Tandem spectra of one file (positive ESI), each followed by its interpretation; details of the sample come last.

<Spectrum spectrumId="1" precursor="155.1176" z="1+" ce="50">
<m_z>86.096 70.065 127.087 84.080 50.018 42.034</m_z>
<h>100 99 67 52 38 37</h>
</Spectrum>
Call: Peaks explained: 86.096 C5H12N+, 70.065 C4H8N+. Ion formula C8H15N2O+; adduct and structure open. It comes off at 35 s.

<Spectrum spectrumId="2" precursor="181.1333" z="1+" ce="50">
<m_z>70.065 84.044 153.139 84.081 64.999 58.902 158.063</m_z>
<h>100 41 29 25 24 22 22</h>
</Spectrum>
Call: Ion formula C10H17N2O+; adduct and structure open. It comes off at 29 s.

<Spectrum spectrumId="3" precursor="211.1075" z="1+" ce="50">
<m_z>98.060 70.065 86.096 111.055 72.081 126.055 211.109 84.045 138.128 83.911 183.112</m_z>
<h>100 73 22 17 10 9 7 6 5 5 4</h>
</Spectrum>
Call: Ion formula C10H15N2O3+; adduct and structure open. It comes off at 27 s.
Candidates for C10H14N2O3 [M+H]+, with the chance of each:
- 0.10 Cyclic-Pro-hyp, O=C1C2CC(O)CN2C(=O)C2CCCN12
- 0.90 none of these

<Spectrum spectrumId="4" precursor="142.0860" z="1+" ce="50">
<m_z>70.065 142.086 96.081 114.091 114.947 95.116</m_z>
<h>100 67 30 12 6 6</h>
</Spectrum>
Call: Assigned ions: 96.081 C6H10N+, 70.065 C4H8N+. Ion formula C7H12NO2+; adduct and structure open. It comes off at 32 s.

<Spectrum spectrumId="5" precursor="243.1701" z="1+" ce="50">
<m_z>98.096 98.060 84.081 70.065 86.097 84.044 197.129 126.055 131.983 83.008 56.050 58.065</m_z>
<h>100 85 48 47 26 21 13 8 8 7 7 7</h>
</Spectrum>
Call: Ion formula C12H23N2O3+; adduct and structure open. It comes off at 28 s.

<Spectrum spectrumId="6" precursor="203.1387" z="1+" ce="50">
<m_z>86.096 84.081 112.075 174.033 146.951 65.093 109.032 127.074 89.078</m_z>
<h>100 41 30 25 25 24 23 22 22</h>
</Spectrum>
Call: Ion formula C9H19N2O3+; adduct and structure open. It comes off at 30 s.
Candidates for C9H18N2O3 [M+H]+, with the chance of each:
- 0.11 Leu-ala, CC(C)CC(N)C(=O)NC(C)C(=O)O
- 0.89 none of these

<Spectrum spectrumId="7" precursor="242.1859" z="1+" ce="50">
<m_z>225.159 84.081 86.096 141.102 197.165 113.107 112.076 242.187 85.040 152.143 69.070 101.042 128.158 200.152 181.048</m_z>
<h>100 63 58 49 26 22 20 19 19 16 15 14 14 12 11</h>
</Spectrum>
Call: Ion formula C12H24N3O2+; adduct and structure open. It comes off at 34 s.

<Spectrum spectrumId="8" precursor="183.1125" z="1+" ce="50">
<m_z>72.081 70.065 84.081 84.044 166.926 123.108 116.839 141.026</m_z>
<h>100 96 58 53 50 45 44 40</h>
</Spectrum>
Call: Fragment formulas: 84.081 C5H10N+, 84.044 C4H6NO+, 72.081 C4H10N+, 70.065 C4H8N+. Ion formula C9H15N2O2+; adduct and structure open. It comes off at 35 s.

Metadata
Organism: Escherichia coli
Instrument: Thermo Orbitrap Exploris 240
Dose: 4x MIC
Strain: clinical isolate
Material: culture supernatant
Time: 4 h
Dataset: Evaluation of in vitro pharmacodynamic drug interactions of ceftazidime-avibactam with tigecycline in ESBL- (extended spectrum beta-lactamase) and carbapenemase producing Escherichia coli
